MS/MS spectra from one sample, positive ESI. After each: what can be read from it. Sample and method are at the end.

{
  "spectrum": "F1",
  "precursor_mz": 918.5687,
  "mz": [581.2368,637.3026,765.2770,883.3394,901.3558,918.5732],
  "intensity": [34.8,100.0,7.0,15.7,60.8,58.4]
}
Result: Not annotated. tR 2.7 min.

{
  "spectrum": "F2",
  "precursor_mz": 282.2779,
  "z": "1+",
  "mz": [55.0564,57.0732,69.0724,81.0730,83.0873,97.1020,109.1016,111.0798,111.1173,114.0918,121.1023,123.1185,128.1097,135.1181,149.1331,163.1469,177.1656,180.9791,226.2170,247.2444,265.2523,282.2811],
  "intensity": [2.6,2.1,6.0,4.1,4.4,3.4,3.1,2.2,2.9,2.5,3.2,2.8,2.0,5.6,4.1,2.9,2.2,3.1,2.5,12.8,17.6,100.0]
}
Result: Likely formula C18H35NO ([M+H]+, ion C18H36NO+). Class: Fatty Acyls. tR 2.8 min.
Annotated peaks: 97.1020 C7H13+ (C11H23NO lost) | 109.1016 C8H13+ (C10H23NO lost) | 111.0798 C7H11O+ (C11H25N lost) | 111.1173 C8H15+ (C10H21NO lost) | 114.0918 C6H12NO+ (C12H24 lost) | 121.1023 C9H13+ (C9H23NO lost) | 135.1181 C10H15+ (C8H21NO lost) | 149.1331 C11H17+ (C7H19NO lost) | 226.2170 C14H28NO+ (C4H8 lost) | 247.2444 C18H31+ (H2O + NH3 lost) | 265.2523 C18H33O+ (NH3 lost) | 282.2811 precursor

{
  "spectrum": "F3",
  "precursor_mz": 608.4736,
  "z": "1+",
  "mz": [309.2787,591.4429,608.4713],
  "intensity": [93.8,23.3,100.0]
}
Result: Likely formula C32H62O9 ([M+NH4]+, ion C32H66NO9+). Class: Fatty Acyls. tR 3.1 min.
Annotated peaks: 309.2787 C20H37O2+ | 591.4429 C32H63O9+ (NH3 lost) | 608.4713 precursor
Ranked candidates for C32H62O9 [M+NH4]+: CCCCCCCCC=CCCCCCCCC(=O)OCCOCCOCCOCCOCCOCCOCCO (in silico) 0.16 | none of these 0.84

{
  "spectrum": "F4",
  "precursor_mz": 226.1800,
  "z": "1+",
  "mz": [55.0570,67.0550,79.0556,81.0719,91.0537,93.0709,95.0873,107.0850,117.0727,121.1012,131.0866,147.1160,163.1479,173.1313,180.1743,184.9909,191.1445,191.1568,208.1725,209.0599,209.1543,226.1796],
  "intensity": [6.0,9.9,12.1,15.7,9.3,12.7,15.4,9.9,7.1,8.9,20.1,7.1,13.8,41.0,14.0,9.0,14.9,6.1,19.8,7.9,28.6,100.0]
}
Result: Ion formula C13H24NO2+; adduct and structure open. tR 3.1 min.
Annotated peaks: 67.0550 C5H7+ (C8H17NO2 lost) | 79.0556 C6H7+ (C7H17NO2 lost) | 91.0537 C7H7+ (C6H17NO2 lost) | 93.0709 C7H9+ (C6H15NO2 lost) | 107.0850 C8H11+ (C5H13NO2 lost) | 121.1012 C9H13+ (C4H11NO2 lost) | 131.0866 C10H11+ (C3H13NO2 lost) | 147.1160 C11H15+ (C2H9NO2 lost) | 163.1479 C12H19+ (CH5NO2 lost) | 173.1313 C13H17+ (2 H2O + NH3 lost) | 180.1743 C12H22N+ (CH2O2 lost) | 191.1445 C13H19O+ (H2O + NH3 lost) | 209.1543 C13H21O2+ (NH3 lost) | 226.1796 precursor

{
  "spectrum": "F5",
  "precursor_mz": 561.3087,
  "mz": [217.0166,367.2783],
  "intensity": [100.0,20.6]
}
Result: Unknown. tR 3.3 min.

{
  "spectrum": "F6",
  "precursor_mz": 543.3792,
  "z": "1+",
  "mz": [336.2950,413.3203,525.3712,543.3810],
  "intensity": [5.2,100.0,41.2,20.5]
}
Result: Likely formula C29H54N2O5S ([M+H]+, ion C29H55N2O5S+). Class: Fatty Acyls. tR 3.4 min.
Annotated peaks: 525.3712 C29H53N2O4S+ (H2O lost) | 543.3810 precursor
Ranked candidates for C29H54N2O5S [M+H]+: CCCCCCCCC=CCCCCCCCC(=O)SCCNC(=O)CCNC(=O)C(O)C(C)(C)CO (in silico) 0.17 | none of these 0.83

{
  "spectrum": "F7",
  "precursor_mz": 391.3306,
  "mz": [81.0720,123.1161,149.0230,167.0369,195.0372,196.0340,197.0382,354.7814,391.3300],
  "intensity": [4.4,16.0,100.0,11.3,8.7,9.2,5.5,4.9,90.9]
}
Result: Not annotated. tR 3.4 min.

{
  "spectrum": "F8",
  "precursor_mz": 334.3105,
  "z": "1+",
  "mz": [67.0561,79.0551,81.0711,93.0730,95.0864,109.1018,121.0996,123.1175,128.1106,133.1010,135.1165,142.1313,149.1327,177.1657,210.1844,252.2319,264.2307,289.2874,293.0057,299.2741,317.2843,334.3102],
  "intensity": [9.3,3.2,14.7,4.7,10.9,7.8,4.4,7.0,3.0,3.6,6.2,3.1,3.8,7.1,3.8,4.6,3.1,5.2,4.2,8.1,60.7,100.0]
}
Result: Ion formula C22H40NO+; adduct and structure open. tR 3.5 min.
Annotated peaks: 79.0551 C6H7+ | 81.0711 C6H9+ | 95.0864 C7H11+ | 109.1018 C8H13+ | 123.1175 C9H15+ | 133.1010 C10H13+ | 135.1165 C10H15+ (C12H25NO lost) | 149.1327 C11H17+ (C11H23NO lost) | 210.1844 C13H24NO+ (C9H16 lost) | 252.2319 C16H30NO+ (C6H10 lost) | 264.2307 C17H30NO+ (C5H10 lost) | 289.2874 C21H37+ (CH3NO lost) | 299.2741 C22H35+ (H2O + NH3 lost) | 317.2843 C22H37O+ (NH3 lost) | 334.3102 precursor

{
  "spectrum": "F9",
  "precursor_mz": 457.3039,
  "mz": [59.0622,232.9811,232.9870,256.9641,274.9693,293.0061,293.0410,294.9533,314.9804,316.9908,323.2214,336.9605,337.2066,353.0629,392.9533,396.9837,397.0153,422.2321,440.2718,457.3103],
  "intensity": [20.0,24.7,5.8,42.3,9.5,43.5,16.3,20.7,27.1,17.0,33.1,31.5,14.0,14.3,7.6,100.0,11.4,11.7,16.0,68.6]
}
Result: Not annotated. tR 3.6 min.

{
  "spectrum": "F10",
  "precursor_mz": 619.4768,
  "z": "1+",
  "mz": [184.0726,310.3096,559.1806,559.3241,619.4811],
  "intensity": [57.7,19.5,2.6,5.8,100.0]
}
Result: Level 3: SM 28:1;O2 | C33H67N2O6P | [M+H]+. tR 3.6 min.
Annotated peaks: 184.0726 C5H15NO4P+ | 310.3096 C20H40NO+ | 619.4811 precursor

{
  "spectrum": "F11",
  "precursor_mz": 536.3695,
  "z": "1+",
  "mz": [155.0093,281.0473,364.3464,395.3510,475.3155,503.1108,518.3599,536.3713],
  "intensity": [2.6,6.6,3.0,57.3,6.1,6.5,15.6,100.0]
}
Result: Level 3: LPE 22:1 | C27H54NO7P | [M+H]+. Double-bond position and branching are not determined. tR 3.7 min.
Annotated peaks: 155.0093 C3H8O5P+ | 395.3510 C25H47O3+ (C2H8NO4P lost) | 475.3155 C25H48O6P+ (C2H7NO lost) | 518.3599 C27H53NO6P+ (H2O lost) | 536.3713 precursor

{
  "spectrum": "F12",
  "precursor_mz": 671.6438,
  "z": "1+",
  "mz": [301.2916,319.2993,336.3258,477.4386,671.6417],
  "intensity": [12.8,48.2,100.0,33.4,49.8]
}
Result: Ion formula C44H83N2O2+; adduct and structure open. tR 3.9 min.
Annotated peaks: 301.2916 C22H37+ | 319.2993 C22H39O+ | 336.3258 C22H42NO+ | 477.4386 C30H57N2O2+ (C14H26 lost) | 671.6417 precursor

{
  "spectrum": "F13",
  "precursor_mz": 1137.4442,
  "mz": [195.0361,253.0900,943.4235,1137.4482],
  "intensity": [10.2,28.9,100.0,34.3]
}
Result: No confident match or formula. tR 4.1 min.

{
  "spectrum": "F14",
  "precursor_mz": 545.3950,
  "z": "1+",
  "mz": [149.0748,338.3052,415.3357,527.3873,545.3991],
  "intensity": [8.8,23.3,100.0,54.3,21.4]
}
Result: Likely formula C29H56N2O5S ([M+H]+, ion C29H57N2O5S+). Class: Fatty Acyls. tR 4.1 min.
Annotated peaks: 149.0748 C5H13N2OS+ | 338.3052 C21H40NO2+ | 527.3873 C29H55N2O4S+ (H2O lost) | 545.3991 precursor
Ranked candidates for C29H56N2O5S [M+H]+: CCCCCCCCCCCCCCCCCC(=O)SCCNC(=O)CCNC(=O)C(O)C(C)(C)CO (in silico) 0.17 | none of these 0.83

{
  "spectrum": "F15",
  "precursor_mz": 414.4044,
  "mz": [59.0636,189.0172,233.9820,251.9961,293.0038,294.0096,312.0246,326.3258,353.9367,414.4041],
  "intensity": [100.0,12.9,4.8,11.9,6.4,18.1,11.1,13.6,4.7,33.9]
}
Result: Not annotated. tR 4.3 min.

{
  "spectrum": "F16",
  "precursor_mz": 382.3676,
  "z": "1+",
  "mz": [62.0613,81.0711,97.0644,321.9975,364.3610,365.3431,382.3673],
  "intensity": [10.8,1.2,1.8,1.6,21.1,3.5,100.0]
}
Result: Fragments are those of a N-acylethanolamine. Mass fits NAE 22:1, C24H47NO2, as [M+H]+. tR 4.4 min.
Annotated peaks: 62.0613 C2H8NO+ | 81.0711 C6H9+ | 97.0644 C6H9O+ | 364.3610 C24H46NO+ (H2O lost) | 365.3431 C24H45O2+ (NH3 lost) | 382.3673 precursor

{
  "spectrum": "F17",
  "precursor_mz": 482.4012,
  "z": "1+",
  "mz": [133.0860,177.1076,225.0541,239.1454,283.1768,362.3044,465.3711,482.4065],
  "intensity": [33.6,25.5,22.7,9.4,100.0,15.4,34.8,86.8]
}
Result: Likely formula C25H52O7 ([M+NH4]+, ion C25H56NO7+). tR 4.4 min.
Annotated peaks: 283.1768 C12H27O7+ (C13H29N lost) | 482.4065 precursor
Ranked candidates for C25H52O7 [M+NH4]+: CCCCCCCCCCCCCOCCOCCOCCOCCOCCOCCO 0.20 | CCCCCCCCCCCC(C)OCCOCCOCCOCCOCCOCCO (in silico) 0.10 | none of these 0.70

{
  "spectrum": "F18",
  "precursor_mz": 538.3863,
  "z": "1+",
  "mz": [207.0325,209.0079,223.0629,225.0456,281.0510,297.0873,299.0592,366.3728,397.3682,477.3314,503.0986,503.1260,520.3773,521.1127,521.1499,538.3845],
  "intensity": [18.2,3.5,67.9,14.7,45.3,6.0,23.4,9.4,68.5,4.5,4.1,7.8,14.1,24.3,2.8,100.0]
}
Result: LPE 22:0, C27H56NO7P, [M+H]+; lysophosphatidylethanolamine by its class-specific fragments. tR 4.4 min.
Annotated peaks: 366.3728 C24H48NO+ (C3H9O6P lost) | 397.3682 C25H49O3+ (C2H8NO4P lost) | 477.3314 C25H50O6P+ (C2H7NO lost) | 520.3773 C27H55NO6P+ (H2O lost) | 538.3845 precursor

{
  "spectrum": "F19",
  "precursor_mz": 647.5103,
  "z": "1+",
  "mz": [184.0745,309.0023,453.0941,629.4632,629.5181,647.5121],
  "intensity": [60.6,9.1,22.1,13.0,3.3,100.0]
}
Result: sphingomyelin; SM 30:1;O2; C35H71N2O6P; [M+H]+. tR 4.4 min.

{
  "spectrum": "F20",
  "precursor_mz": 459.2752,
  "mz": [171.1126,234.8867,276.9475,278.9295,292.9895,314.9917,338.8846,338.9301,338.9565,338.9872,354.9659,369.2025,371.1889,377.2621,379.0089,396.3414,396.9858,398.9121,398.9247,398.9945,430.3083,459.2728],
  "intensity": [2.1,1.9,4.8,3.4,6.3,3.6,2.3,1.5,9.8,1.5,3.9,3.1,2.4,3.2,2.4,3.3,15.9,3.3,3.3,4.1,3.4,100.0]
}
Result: No annotation. tR 4.5 min.

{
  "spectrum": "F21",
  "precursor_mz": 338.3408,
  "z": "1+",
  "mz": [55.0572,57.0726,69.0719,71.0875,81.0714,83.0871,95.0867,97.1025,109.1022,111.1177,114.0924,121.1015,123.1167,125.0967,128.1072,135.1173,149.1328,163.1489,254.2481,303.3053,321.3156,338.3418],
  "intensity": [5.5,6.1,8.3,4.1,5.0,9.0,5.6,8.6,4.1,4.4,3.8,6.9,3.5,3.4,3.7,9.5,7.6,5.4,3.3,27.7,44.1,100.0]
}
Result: Ion formula C22H44NO+; adduct and structure open. Class: Fatty Acyls. tR 4.5 min.
Annotated peaks: 81.0714 C6H9+ | 95.0867 C7H11+ | 97.1025 C7H13+ | 109.1022 C8H13+ | 111.1177 C8H15+ | 114.0924 C6H12NO+ | 121.1015 C9H13+ | 123.1167 C9H15+ | 125.0967 C8H13O+ | 128.1072 C7H14NO+ | 135.1173 C10H15+ | 149.1328 C11H17+ (C11H27NO lost) | 163.1489 C12H19+ (C10H25NO lost) | 254.2481 C16H32NO+ (C6H12 lost) | 303.3053 C22H39+ (H2O + NH3 lost) | 321.3156 C22H41O+ (NH3 lost) | 338.3418 precursor

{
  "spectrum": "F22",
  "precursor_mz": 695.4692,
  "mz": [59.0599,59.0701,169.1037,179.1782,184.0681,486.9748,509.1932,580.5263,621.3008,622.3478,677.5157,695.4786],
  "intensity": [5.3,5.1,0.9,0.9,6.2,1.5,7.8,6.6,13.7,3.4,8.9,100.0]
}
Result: Unknown. tR 4.8 min.

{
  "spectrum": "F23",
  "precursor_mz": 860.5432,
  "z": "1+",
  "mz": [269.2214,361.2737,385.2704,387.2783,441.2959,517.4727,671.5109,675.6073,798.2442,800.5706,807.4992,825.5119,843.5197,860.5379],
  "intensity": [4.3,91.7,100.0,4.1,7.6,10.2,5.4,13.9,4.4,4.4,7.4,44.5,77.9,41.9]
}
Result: Ion formula probably C48H79NO10P+. tR 4.8 min.
Annotated peaks: 361.2737 C23H37O3+ | 385.2704 C18H42O6P+ | 517.4727 C31H66O3P+ | 675.6073 C47H79O2+ (CNO8P lost) | 807.4992 C48H72O8P+ (2 H2O + NH3 lost) | 825.5119 C48H74O9P+ (H2O + NH3 lost) | 843.5197 C48H76O10P+ (NH3 lost) | 860.5379 precursor

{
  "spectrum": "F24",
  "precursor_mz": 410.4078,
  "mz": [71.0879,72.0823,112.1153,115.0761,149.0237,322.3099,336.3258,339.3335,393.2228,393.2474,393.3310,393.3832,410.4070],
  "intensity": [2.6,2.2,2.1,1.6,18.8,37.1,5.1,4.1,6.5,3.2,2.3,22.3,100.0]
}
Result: No confident match or formula. tR 4.8 min.

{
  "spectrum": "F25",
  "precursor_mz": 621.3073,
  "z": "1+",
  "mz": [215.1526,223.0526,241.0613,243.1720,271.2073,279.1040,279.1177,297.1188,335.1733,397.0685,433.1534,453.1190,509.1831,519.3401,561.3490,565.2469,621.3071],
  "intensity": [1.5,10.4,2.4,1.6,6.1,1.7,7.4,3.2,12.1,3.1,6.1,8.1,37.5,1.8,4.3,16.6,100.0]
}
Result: Likely formula C33H50O7P2 ([M+H]+, ion C33H51O7P2+). Class: Benzene and substituted derivatives. tR 4.8 min.
Annotated peaks: 223.0526 C11H12O3P+ | 241.0613 C11H14O4P+ | 271.2073 C19H27O+ | 279.1040 C18H15O3+ | 279.1177 C22H15+ | 335.1733 C12H33O6P2+ | 433.1534 C19H31O7P2+ (C14H20 lost) | 509.1831 C25H35O7P2+ (C8H16 lost) | 565.2469 C29H43O7P2+ (C4H8 lost) | 621.3071 precursor
Ranked candidates for C33H50O7P2 [M+H]+: CC(C)(C)c1ccc(OP2OCC3(CO2)COP(=O)(Oc2ccc(C(C)(C)C)cc2C(C)(C)C)OC3)c(C(C)(C)C)c1 0.30 | CC(C)(C)c1ccc(OP2(=O)OCC3(CO2)COP(=O)(c2ccc(C(C)(C)C)cc2C(C)(C)C)OC3)c(C(C)(C)C)c1 (in silico) 0.04 | none of these 0.66

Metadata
Source: Mus musculus
Material: Sciatic Nerve
Genotype: db/db diabetic
Method: positive ion mode
Health: diabetic
Dataset: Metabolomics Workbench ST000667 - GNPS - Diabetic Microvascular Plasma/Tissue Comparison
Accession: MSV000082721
